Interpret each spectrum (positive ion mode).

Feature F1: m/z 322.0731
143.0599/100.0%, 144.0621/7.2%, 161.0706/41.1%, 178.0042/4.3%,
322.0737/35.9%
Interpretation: Fragment formulas: 161.0706 C9H9N2O+, 143.0599 C9H7N2+. C18H13ClN3O+; most likely C18H12ClN3O as [M+H]+. No structure assigned. RT = 8.8 min

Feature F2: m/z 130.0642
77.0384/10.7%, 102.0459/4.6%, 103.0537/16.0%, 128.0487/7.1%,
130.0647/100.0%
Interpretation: Main product ions: 103.0537 C8H7+, 77.0384 C6H5+. The ion is C9H8N+. RT = 9.4 min

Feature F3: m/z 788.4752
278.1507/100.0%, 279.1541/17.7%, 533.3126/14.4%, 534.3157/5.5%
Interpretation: Not annotated. RT = 9.4 min

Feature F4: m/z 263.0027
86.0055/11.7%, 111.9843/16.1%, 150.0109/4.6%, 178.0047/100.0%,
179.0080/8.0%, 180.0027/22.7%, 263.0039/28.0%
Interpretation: Assigned ions: 178.0047 C9H5ClNO+, 111.9843 C4H2NOS+, 86.0055 C3H4NS+. C12H8ClN2OS+; most likely C12H7ClN2OS as [M+H]+. No structure assigned. Likely class: Indoles and derivatives. RT = 9.7 min

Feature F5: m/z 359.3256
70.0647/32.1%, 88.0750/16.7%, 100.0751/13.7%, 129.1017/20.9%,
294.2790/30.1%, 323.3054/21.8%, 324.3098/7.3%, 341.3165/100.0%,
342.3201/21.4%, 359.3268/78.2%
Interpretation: Ion formula probably C20H43N2O3+. RT = 10.3 min

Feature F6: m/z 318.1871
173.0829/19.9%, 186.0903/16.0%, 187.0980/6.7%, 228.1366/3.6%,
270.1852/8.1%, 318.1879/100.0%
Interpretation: Assigned ions: 270.1852 C18H24NO+, 228.1366 C15H18NO+, 186.0903 C12H12NO+. Ion C19H28NOS+; neutral C19H27NOS, RDBE 7; structure open. RT = 10.4 min

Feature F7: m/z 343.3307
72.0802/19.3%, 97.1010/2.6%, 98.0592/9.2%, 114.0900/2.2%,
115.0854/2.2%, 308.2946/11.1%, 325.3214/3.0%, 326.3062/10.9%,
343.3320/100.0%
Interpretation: Fragment formulas: 326.3062 C20H40NO2+, 308.2946 C20H38NO+, 72.0802 C4H10N+. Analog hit: 3-hydroxylauroyl putrescine | CCCCCCCCCC(O)CC(=O)NCCCCN | [M+H]+ | delta +56.0626 | +C4H8. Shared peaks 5, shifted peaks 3. Ion C20H43N2O2+, neutral C20H42N2O2. Reads as C4H8 more (longer chain). RT = 10.5 min

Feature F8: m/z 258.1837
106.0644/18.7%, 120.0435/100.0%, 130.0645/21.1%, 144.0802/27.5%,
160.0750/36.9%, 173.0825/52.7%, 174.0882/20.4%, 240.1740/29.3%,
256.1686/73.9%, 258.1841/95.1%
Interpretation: Peaks explained: 160.0750 C10H10NO+, 120.0435 C7H6NO+. The ion is C17H24NO+. RT = 11.4 min

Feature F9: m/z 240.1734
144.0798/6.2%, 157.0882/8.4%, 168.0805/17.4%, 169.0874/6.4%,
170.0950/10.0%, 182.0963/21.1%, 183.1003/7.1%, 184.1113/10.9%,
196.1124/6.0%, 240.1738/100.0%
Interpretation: Fragment formulas: 184.1113 C13H14N+, 182.0963 C13H12N+, 170.0950 C12H12N+, 168.0805 C12H10N+. The ion is C17H22N+. RT = 11.5 min

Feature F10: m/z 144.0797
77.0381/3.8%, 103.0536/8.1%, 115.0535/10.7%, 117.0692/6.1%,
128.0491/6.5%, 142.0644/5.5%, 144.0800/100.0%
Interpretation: Peaks explained: 128.0491 C9H6N+, 117.0692 C9H9+, 115.0535 C9H7+, 103.0536 C8H7+, 77.0381 C6H5+. Level 3: C10H9N | [M+H]+ | 2-Methylquinoline or isomer | c1(C)ccc2ccccc2n1. Compound class: Quinolines and derivatives. RT = 11.6 min

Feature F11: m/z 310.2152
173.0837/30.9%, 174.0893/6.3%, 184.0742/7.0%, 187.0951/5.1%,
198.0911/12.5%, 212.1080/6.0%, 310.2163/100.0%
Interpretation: Peaks explained: 198.0911 C13H12NO+, 184.0742 C12H10NO+. C21H28NO+; most likely C21H27NO as [M+H]+. No structure assigned. Likely class: Quinolines and derivatives. RT = 11.8 min.
Possible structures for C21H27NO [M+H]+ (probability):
  CC(C)=CCCC(C)=CCCc1[nH]c2ccccc2c(=O)c1C: 0.39
  1-methyl-2-undeca-1,5-dienylquinolin-4-one, CCCCCC=CCCC=Cc1cc(=O)c2ccccc2n1C: 0.04
  CJ-13, CC(C)=CCCC(C)=CCc1c(C)c(=O)c2ccccc2n1C: 0.04
  none of these: 0.53

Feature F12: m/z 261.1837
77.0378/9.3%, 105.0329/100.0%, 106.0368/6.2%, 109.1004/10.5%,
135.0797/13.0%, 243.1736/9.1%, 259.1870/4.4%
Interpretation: Peaks explained: 243.1736 C17H23O+, 135.0797 C9H11O+, 109.1004 C8H13+, 105.0329 C7H5O+, 77.0378 C6H5+. The ion is C17H25O2+. Likely class: Organooxygen compounds. RT = 11.9 min

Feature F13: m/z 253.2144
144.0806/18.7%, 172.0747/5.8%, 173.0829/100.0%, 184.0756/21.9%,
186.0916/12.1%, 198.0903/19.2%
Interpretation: No confident match or formula. RT = 12.0 min

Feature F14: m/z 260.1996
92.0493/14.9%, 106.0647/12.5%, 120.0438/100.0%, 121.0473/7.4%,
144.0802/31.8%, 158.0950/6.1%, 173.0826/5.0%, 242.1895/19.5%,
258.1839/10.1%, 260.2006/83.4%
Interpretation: Fragment formulas: 242.1895 C17H24N+, 144.0802 C10H10N+, 120.0438 C7H6NO+, 92.0493 C6H6N+. The ion is C17H26NO+. RT = 12.2 min

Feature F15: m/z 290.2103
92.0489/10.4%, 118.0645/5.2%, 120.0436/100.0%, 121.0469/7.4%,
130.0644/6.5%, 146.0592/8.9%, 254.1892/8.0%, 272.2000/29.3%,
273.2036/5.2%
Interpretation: Main product ions: 272.2000 C18H26NO+, 146.0592 C9H8NO+, 120.0436 C7H6NO+, 92.0489 C6H6N+. C18H28NO2+; most likely C18H27NO2 as [M+H]+. No structure assigned. RT = 12.6 min

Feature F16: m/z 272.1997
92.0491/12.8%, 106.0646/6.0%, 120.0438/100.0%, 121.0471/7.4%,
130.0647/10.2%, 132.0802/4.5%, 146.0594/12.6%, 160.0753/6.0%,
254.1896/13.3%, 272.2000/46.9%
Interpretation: Fragments: 254.1896 C18H24N+, 146.0594 C9H8NO+, 130.0647 C9H8N+, 120.0438 C7H6NO+, 106.0646 C7H8N+, 92.0491 C6H6N+. The ion is C18H26NO+. Co-elutes with F15, which gives this ion as a fragment: possibly formed in the source. RT = 12.6 min

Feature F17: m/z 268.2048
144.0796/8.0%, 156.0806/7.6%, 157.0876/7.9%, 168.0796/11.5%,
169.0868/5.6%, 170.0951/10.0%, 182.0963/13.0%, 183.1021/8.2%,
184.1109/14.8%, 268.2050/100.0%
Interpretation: Fragments: 184.1109 C13H14N+, 182.0963 C13H12N+, 168.0796 C12H10N+. The ion is C19H26N+. RT = 13.1 min

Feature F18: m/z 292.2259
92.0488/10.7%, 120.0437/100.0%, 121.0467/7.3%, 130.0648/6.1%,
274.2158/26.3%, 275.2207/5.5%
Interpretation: Assigned ions: 274.2158 C18H28NO+, 120.0437 C7H6NO+, 92.0488 C6H6N+. C18H30NO2+; most likely C18H29NO2 as [M+H]+. No structure assigned. Likely class: Organooxygen compounds. RT = 13.3 min.
Possible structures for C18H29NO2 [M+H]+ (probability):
  CCCCCCCCCC(O)CC(=O)c1ccccc1N (in silico): 0.20
  none of these: 0.80

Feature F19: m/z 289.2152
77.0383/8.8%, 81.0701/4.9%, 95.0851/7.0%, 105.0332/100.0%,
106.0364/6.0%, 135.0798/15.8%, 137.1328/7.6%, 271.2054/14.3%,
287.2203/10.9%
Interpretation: C19H29O2+; most likely C19H28O2 as [M+H]+. No structure assigned. RT = 13.6 min.
Possible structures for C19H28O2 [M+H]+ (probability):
  2-methyl-1-phenyldodecane-1,3-dione, CCCCCCCCCC(=O)C(C)C(=O)c1ccccc1: 0.10
  none of these: 0.90

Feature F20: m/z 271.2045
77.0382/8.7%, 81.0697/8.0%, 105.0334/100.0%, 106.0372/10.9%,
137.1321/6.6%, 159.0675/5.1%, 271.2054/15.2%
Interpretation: The ion is C19H27O+. Another ion of the same compound would help confirm this. RT = 13.6 min

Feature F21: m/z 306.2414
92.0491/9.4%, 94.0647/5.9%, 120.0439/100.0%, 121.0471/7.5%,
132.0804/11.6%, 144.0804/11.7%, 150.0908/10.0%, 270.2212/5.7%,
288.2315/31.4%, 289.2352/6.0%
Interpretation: Fragment formulas: 288.2315 C19H30NO+, 150.0908 C9H12NO+, 144.0804 C10H10N+, 132.0804 C9H10N+, 120.0439 C7H6NO+, 92.0491 C6H6N+. The ion is C19H32NO2+. RT = 13.9 min

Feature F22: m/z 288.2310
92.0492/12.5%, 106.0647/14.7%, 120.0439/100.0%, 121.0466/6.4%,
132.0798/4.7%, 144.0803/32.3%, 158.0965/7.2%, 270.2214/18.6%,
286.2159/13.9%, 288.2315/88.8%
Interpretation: Assigned ions: 270.2214 C19H28N+, 158.0965 C11H12N+, 144.0803 C10H10N+, 120.0439 C7H6NO+, 106.0647 C7H8N+, 92.0492 C6H6N+. The ion is C19H30NO+. Co-elutes with F21, which gives this ion as a fragment: possibly formed in the source. RT = 13.9 min

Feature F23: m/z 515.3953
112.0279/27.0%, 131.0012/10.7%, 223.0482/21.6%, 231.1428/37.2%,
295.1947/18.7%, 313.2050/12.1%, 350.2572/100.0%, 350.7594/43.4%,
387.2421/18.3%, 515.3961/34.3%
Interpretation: No confident match or formula. RT = 14.7 min

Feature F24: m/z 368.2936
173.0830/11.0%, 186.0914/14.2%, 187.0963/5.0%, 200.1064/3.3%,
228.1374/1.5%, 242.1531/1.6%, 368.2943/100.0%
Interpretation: Fragment formulas: 242.1531 C16H20NO+, 200.1064 C13H14NO+, 186.0914 C12H12NO+. C25H38NO+; most likely C25H37NO as [M+H]+. No structure assigned. Likely class: Quinolines and derivatives. RT = 15.2 min.
Possible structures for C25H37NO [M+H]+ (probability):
  CCCCCCC=CCCCCCCCc1cc(=O)c2ccccc2n1C (in silico): 0.13
  none of these: 0.87

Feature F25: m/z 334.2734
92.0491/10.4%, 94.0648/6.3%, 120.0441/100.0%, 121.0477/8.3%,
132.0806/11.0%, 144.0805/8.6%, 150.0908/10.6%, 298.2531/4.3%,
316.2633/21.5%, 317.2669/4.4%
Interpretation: Peaks explained: 316.2633 C21H34NO+, 150.0908 C9H12NO+, 144.0805 C10H10N+, 132.0806 C9H10N+, 120.0441 C7H6NO+, 92.0491 C6H6N+. C21H36NO2+; most likely C21H35NO2 as [M+H]+. No structure assigned. RT = 15.5 min

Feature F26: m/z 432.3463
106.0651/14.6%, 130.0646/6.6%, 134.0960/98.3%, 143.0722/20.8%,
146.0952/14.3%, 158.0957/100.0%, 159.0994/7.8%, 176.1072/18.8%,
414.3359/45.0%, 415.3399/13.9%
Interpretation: Fragments: 158.0957 C11H12N+, 134.0960 C9H12N+. C27H46NO3+; most likely C27H45NO3 as [M+H]+. No structure assigned. RT = 19.3 min

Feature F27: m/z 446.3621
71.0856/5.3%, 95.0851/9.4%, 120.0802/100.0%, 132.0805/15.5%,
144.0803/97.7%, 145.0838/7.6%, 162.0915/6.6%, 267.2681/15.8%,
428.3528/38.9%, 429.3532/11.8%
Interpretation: Peaks explained: 428.3528 C28H46NO2+, 267.2681 C18H35O+, 144.0803 C10H10N+, 120.0802 C8H10N+. C28H48NO3+; most likely C28H47NO3 as [M+H]+. No structure assigned. RT = 19.6 min

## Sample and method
Organism: Burkholderia
Mass spectrometer: impact
Preparation in this study: Cultures grown in LB for 24 or 48 h, extracted with ethyl acetate or solid-phase extraction, resuspended in solvent; LC-MS/MS on a Bruker impact QTOF.
Medium: LB
Extract: ethyl acetate
Time: 48 h
Study: Burkholderia trimethoprim LB
Keywords: Burkholderia, Trimethoprim
Repository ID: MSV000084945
